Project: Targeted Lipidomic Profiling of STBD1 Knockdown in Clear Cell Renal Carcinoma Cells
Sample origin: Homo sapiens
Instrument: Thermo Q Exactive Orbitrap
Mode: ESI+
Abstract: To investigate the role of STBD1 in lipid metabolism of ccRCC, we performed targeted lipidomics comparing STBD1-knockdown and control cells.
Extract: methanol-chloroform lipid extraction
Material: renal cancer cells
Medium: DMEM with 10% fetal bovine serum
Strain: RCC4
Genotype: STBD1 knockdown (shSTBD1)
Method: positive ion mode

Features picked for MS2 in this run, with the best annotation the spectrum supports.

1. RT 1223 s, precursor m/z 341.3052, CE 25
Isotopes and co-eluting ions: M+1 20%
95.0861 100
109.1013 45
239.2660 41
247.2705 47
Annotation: Composition C21H41O3+; not identified further. Estimated probability 1.00.
Peak assignments: 95.0861 C7H11+; 109.1013 C8H13+

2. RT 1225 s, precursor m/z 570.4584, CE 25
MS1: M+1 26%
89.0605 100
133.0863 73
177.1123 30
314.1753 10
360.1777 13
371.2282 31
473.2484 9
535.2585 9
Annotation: Likely formula C29H60O9 ([M+NH4]+, ion C29H64NO9+). Estimated probability 0.94.
Candidates for C29H60O9 [M+NH4]+, with the chance of each: CCCCCCCCCCCC(C)OCCOCCOCCOCCOCCOCCOCCOCCO: 26%; CCCCCCCCCCCCCOCCOCCOCCOCCOCCOCCOCCOCCO: 14%; CCCCCCCCCCC(CC)OCCOCCOCCOCCOCCOCCOCCOCCO (in silico): 4%; CCCCCCC(CCCCCC)OCCOCCOCCOCCOCCOCCOCCOCCO (in silico): 3%; something else: 53%
Peak assignments: 89.0605 C4H9O2+; 133.0863 C6H13O3+; 177.1123 C8H17O4+

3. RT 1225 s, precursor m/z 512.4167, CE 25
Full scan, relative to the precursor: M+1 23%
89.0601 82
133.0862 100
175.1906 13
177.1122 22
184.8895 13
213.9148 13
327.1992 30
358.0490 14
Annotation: Likely formula C26H54O8 ([M+NH4]+, ion C26H58NO8+). Likely class: Organooxygen compounds. Estimated probability 0.94.
Candidates for C26H54O8 [M+NH4]+, with the chance of each: Dodecylheptaglycol, CCCCCCCCCCCCOCCOCCOCCOCCOCCOCCOCCO: 30%; CCCCCCCCCCC(C)OCCOCCOCCOCCOCCOCCOCCO (in silico): 5%; something else: 65%
Peak assignments: 89.0601 C4H9O2+; 133.0862 C6H13O3+; 177.1122 C8H17O4+

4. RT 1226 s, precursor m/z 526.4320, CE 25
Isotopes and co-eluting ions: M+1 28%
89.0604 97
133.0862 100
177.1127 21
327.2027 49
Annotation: Likely formula C27H56O8 ([M+NH4]+, ion C27H60NO8+). Likely class: Organooxygen compounds. Estimated probability 0.99.
Candidates for C27H56O8 [M+NH4]+, with the chance of each: CCCCCCCCCCCCCOCCOCCOCCOCCOCCOCCOCCO: 19%; CCCCCCCCCCCC(C)OCCOCCOCCOCCOCCOCCOCCO (in silico): 10%; something else: 71%
Peak assignments: 327.2027 C14H31O8+ loss of C13H29N

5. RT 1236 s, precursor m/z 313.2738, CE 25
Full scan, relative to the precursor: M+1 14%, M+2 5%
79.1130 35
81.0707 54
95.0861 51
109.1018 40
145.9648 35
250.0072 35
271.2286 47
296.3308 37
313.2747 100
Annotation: Composition C19H37O3+; not identified further. Estimated probability 0.98.
Peak assignments: 81.0707 C6H9+; 95.0861 C7H11+; 109.1018 C8H13+; 271.2286 C16H31O3+ loss of C3H6; 313.2747 precursor

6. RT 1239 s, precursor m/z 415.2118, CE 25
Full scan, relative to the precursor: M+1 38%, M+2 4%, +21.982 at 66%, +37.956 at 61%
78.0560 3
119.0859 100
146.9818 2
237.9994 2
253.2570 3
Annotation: Composition C24H31O6+; not identified further. Estimated probability 0.92.
Candidates, with the chance of each: Schizandrin, COc1cc2c(c(OC)c1OC)-c1c(cc(OC)c(OC)c1OC)CC(C)(O)C(C)C2 as [M+H-H2O]+: 30%; Dimethyldibenzylidene sorbitol, Cc1ccc(C2OC3COC(c4ccc(C)c(C)c4)OC3C(C(O)CO)O2)cc1C as [M+H]+: 7%; CCc1ccc(C2OC3COC(c4ccc(CC)cc4)OC3C(C(O)CO)O2)cc1 as [M+H]+: 4%; something else: 59%
Peak assignments: 119.0859 C9H11+

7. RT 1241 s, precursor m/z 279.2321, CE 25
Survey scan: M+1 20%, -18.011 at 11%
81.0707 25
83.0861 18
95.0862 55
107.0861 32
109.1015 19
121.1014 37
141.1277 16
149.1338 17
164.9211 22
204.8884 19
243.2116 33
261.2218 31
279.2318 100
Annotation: Composition C18H31O2+; not identified further. Estimated probability 0.99.
Peak assignments: 81.0707 C6H9+ loss of C12H22O2; 83.0861 C6H11+ loss of C12H20O2; 95.0862 C7H11+ loss of C11H20O2; 107.0861 C8H11+ loss of C10H20O2; 109.1015 C8H13+ loss of C10H18O2; 121.1014 C9H13+ loss of C9H18O2; 141.1277 C9H17O+ loss of C9H14O; 149.1338 C11H17+ loss of C7H14O2; 243.2116 C18H27+ loss of 2 H2O; 261.2218 C18H29O+ loss of H2O; 279.2318 precursor

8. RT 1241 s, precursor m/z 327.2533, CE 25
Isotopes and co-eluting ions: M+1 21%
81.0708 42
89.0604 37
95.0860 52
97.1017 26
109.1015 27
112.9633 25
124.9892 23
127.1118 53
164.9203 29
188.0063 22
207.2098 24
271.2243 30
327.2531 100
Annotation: Composition C19H35O4+; not identified further. Estimated probability 1.00.
Peak assignments: 81.0708 C6H9+; 95.0860 C7H11+; 97.1017 C7H13+; 109.1015 C8H13+; 127.1118 C8H15O+; 327.2531 precursor

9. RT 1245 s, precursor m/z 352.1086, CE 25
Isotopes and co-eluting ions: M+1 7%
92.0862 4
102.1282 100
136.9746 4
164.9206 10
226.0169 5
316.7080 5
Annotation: No annotation.

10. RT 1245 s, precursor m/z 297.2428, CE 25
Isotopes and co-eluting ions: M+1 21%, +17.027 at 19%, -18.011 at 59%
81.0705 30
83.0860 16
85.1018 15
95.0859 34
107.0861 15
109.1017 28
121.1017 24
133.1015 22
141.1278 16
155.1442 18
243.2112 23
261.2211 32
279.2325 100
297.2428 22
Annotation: Composition C18H33O3+; not identified further. Estimated probability 1.00.
Peak assignments: 81.0705 C6H9+; 83.0860 C6H11+; 85.1018 C6H13+; 95.0859 C7H11+; 107.0861 C8H11+ loss of C10H22O3; 109.1017 C8H13+ loss of C10H20O3; 121.1017 C9H13+ loss of C9H20O3; 133.1015 C10H13+ loss of C8H20O3; 141.1278 C9H17O+ loss of C9H16O2; 155.1442 C10H19O+ loss of C8H14O2; 243.2112 C18H27+ loss of 3 H2O; 279.2325 C18H31O2+ loss of H2O; 297.2428 precursor

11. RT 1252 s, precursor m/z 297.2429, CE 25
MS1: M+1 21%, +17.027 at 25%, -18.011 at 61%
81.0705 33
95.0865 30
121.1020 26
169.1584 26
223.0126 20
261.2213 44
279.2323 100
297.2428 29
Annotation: Composition C18H33O3+; not identified further. Estimated probability 1.00.
Peak assignments: 81.0705 C6H9+; 95.0865 C7H11+; 121.1020 C9H13+ loss of C9H20O3; 279.2323 C18H31O2+ loss of H2O; 297.2428 precursor

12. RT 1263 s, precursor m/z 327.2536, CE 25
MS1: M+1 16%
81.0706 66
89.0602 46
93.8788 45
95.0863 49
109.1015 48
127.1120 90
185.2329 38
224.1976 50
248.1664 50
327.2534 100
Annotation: Composition C19H35O4+; not identified further. Estimated probability 1.00.
Peak assignments: 81.0706 C6H9+; 95.0863 C7H11+; 109.1015 C8H13+; 127.1120 C8H15O+; 327.2534 precursor

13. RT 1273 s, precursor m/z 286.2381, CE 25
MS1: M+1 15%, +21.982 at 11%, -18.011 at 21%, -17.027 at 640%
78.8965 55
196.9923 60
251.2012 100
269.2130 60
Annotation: Composition C16H32NO3+; not identified further. Estimated probability 0.93.
Peak assignments: 251.2012 C16H27O2+ loss of H2O + NH3; 269.2130 C16H29O3+ loss of NH3

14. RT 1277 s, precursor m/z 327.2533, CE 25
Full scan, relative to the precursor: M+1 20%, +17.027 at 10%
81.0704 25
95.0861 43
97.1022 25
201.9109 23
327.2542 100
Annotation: Composition C19H35O4+; not identified further. Estimated probability 0.92.
Candidates, with the chance of each: bempedoic acid, CC(C)(CCCCCC(O)CCCCCC(C)(C)C(=O)O)C(=O)O as [M+H-H2O]+: 30%; 1,2-dihydroxyheptadec-16-yn-4-yl acetate, C#CCCCCCCCCCCCC(CC(O)CO)OC(C)=O as [M+H]+: 6%; Avocadyne Acetate, C#CCCCCCCCCCCCC(O)CC(O)COC(C)=O as [M+H]+: 5%; something else: 59%
Peak assignments: 81.0704 C6H9+; 95.0861 C7H11+; 97.1022 C7H13+; 327.2542 precursor

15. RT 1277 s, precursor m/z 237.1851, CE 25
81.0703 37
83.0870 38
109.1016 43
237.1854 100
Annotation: Composition C15H25O2+; not identified further. Estimated probability 0.99.
Candidates for C15H24O2 [M+H]+, with the chance of each: CCC=CCCOC(=O)C1(C)CC2CCC1C2: 6%; (2-methyl-2-bicyclo[2.2.1]heptanyl) cyclohexanecarboxylate, CC1(OC(=O)C2CCCCC2)CC2CCC1C2: 4%; something else: 90%
Peak assignments: 81.0703 C6H9+ loss of C9H16O2; 109.1016 C8H13+ loss of C7H12O2; 237.1854 precursor

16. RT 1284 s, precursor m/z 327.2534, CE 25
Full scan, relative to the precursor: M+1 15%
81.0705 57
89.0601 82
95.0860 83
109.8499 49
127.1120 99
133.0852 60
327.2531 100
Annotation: Composition C19H35O4+; not identified further. Estimated probability 1.00.
Peak assignments: 81.0705 C6H9+; 95.0860 C7H11+; 127.1120 C8H15O+; 327.2531 precursor

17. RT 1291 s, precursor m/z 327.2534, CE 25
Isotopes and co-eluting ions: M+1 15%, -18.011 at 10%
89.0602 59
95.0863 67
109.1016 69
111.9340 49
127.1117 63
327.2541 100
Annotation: Composition C19H35O4+; not identified further. Estimated probability 0.92.
Peak assignments: 95.0863 C7H11+; 109.1016 C8H13+; 127.1117 C8H15O+; 327.2541 precursor

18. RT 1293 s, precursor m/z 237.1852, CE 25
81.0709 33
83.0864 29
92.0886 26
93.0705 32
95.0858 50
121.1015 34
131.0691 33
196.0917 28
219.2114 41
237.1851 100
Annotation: Composition C15H25O2+; not identified further. Estimated probability 0.94.
Candidates for C15H24O2 [M+H]+, with the chance of each: Latia luciferin, CC(=COC=O)CCC1=C(C)CCCC1(C)C: 17%; something else: 83%
Peak assignments: 81.0709 C6H9+ loss of C9H16O2; 83.0864 C6H11+ loss of C9H14O2; 93.0705 C7H9+ loss of C8H16O2; 95.0858 C7H11+ loss of C8H14O2; 121.1015 C9H13+ loss of C6H12O2; 237.1851 precursor

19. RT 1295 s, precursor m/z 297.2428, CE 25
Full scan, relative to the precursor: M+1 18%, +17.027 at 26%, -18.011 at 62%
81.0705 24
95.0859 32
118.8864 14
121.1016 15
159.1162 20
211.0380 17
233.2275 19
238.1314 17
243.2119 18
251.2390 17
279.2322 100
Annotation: Composition C18H33O3+; not identified further. Estimated probability 1.00.
Peak assignments: 81.0705 C6H9+; 95.0859 C7H11+; 121.1016 C9H13+ loss of C9H20O3; 233.2275 C17H29+ loss of CH2O2 + H2O; 243.2119 C18H27+ loss of 3 H2O; 251.2390 C17H31O+ loss of CH2O2; 279.2322 C18H31O2+ loss of H2O

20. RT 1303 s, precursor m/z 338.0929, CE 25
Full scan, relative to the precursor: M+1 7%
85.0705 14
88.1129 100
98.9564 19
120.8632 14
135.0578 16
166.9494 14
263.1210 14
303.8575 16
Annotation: Unknown.

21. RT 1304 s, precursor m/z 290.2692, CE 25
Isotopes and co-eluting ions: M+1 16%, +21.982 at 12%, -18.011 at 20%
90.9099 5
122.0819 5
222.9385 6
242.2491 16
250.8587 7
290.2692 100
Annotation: Composition C16H36NO3+; not identified further. Estimated probability 0.92.
Candidates for C16H32O3 [M+NH4]+, with the chance of each: 16-hydroxypalmitic acid, O=C(O)CCCCCCCCCCCCCCCO: 10%; something else: 90%
Peak assignments: 122.0819 C4H12NO3+ loss of C12H24; 242.2491 C15H32NO+ loss of CH4O2; 290.2692 precursor

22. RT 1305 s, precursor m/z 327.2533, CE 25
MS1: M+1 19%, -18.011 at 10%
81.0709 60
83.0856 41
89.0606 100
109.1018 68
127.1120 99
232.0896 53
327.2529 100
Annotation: Composition C19H35O4+; not identified further. Estimated probability 1.00.
Peak assignments: 81.0709 C6H9+; 83.0856 C6H11+; 109.1018 C8H13+; 127.1120 C8H15O+; 327.2529 precursor

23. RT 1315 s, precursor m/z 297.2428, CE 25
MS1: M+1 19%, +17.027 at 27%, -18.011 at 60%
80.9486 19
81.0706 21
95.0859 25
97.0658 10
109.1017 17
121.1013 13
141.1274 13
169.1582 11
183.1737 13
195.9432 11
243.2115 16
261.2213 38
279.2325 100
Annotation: Composition C18H33O3+; not identified further. Estimated probability 1.00.
Peak assignments: 81.0706 C6H9+; 95.0859 C7H11+; 97.0658 C6H9O+; 109.1017 C8H13+ loss of C10H20O3; 121.1013 C9H13+ loss of C9H20O3; 141.1274 C9H17O+ loss of C9H16O2; 243.2115 C18H27+ loss of 3 H2O; 279.2325 C18H31O2+ loss of H2O

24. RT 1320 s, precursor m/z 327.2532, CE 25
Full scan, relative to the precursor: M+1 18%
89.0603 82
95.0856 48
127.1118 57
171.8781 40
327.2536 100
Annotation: Composition C19H35O4+; not identified further. Estimated probability 0.91.
Peak assignments: 95.0856 C7H11+; 127.1118 C8H15O+; 327.2536 precursor

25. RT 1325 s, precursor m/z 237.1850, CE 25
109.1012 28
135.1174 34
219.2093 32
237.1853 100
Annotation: Composition C15H25O2+; not identified further. Estimated probability 0.99.
Candidates for C15H24O2 [M+H]+, with the chance of each: C=C(C)C1CC=C(C)C(OC(=O)CC(C)C)C1: 35%; Limonen-6-ol, pivalate, C=C(C)C1CC=C(C)C(OC(=O)C(C)(C)C)C1: 6%; C=C(C)C1CC=C(C)C(OC(=O)C(C)CC)C1: 5%; something else: 54%
Peak assignments: 109.1012 C8H13+ loss of C7H12O2; 135.1174 C10H15+ loss of C5H10O2; 237.1853 precursor

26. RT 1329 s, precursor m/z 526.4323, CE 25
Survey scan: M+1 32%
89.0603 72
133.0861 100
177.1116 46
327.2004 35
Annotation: Likely formula C27H56O8 ([M+NH4]+, ion C27H60NO8+). Estimated probability 0.98.
Candidates for C27H56O8 [M+NH4]+, with the chance of each: CCCCCCCCCCCCCOCCOCCOCCOCCOCCOCCOCCO: 19%; CCCCCCCCCCCC(C)OCCOCCOCCOCCOCCOCCOCCO (in silico): 10%; something else: 71%

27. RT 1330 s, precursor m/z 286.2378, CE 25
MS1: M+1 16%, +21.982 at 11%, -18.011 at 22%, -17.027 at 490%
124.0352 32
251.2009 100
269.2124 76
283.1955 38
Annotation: Composition C16H32NO3+; not identified further. Estimated probability 0.95.
Peak assignments: 251.2009 C16H27O2+ loss of H2O + NH3; 269.2124 C16H29O3+ loss of NH3

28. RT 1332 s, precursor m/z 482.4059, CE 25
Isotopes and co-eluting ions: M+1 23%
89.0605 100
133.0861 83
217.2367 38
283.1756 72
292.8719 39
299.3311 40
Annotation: Likely formula C25H52O7 ([M+NH4]+, ion C25H56NO7+). Likely class: Organooxygen compounds. Estimated probability 0.95.
Candidates for C25H52O7 [M+NH4]+, with the chance of each: CCCCCCCCCCCCCOCCOCCOCCOCCOCCOCCO: 30%; CCCCCCCCCCCC(C)OCCOCCOCCOCCOCCOCCO (in silico): 4%; CC(C)CCCCCCCCCCOCCOCCOCCOCCOCCOCCO: 3%; something else: 63%
Peak assignments: 283.1756 C12H27O7+ loss of C13H29N

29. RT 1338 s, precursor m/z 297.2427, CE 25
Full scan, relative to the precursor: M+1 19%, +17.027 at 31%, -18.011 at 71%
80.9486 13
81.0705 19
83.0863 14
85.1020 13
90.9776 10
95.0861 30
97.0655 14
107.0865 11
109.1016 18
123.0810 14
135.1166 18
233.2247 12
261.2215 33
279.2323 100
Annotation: Composition C18H33O3+; not identified further. Estimated probability 1.00.
Peak assignments: 81.0705 C6H9+; 83.0863 C6H11+; 85.1020 C6H13+; 95.0861 C7H11+; 97.0655 C6H9O+; 107.0865 C8H11+ loss of C10H22O3; 109.1016 C8H13+ loss of C10H20O3; 123.0810 C8H11O+ loss of C10H22O2; 135.1166 C10H15+ loss of C8H18O3; 279.2323 C18H31O2+ loss of H2O

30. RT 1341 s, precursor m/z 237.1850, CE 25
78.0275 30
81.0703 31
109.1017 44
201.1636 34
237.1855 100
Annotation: Composition C15H25O2+; not identified further. Estimated probability 0.99.
Candidates for C15H24O2 [M+H]+, with the chance of each: 13-methyl-1-oxacyclopentadeca-4,10-dien-2-one, CC1CC=CCCCCC=CCC(=O)OCC1: 19%; CC1(C)CCCC2(C)C1=CCC1C(O)OCC12: 6%; something else: 75%
Peak assignments: 81.0703 C6H9+ loss of C9H16O2; 109.1017 C8H13+ loss of C7H12O2; 237.1855 precursor

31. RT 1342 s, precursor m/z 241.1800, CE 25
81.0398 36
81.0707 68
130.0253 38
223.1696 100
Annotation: Composition C14H25O3+; not identified further. Estimated probability 0.94.
Peak assignments: 81.0707 C6H9+ loss of C8H16O3; 223.1696 C14H23O2+ loss of H2O

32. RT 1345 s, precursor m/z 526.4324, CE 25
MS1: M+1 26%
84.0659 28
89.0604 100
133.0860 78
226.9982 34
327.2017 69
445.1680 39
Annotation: Likely formula C27H56O8 ([M+NH4]+, ion C27H60NO8+). Likely class: Organooxygen compounds. Estimated probability 0.95.
Candidates for C27H56O8 [M+NH4]+, with the chance of each: CCCCCCCCCCCCCOCCOCCOCCOCCOCCOCCOCCO: 30%; CC(C)CCCCCCCCCCOCCOCCOCCOCCOCCOCCOCCO: 7%; CCCCCCCCCCCC(C)OCCOCCOCCOCCOCCOCCOCCO (in silico): 4%; something else: 59%

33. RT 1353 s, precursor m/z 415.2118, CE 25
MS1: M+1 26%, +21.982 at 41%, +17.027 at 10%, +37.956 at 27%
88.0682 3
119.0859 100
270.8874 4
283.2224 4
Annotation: Composition C24H31O6+; not identified further. Estimated probability 0.92.
Candidates, with the chance of each: Schizandrin, COc1cc2c(c(OC)c1OC)-c1c(cc(OC)c(OC)c1OC)CC(C)(O)C(C)C2 as [M+H-H2O]+: 30%; Dimethyldibenzylidene sorbitol, Cc1ccc(C2OC3COC(c4ccc(C)c(C)c4)OC3C(C(O)CO)O2)cc1C as [M+H]+: 7%; CCc1ccc(C2OC3COC(c4ccc(CC)cc4)OC3C(C(O)CO)O2)cc1 as [M+H]+: 4%; something else: 59%
Peak assignments: 119.0859 C9H11+
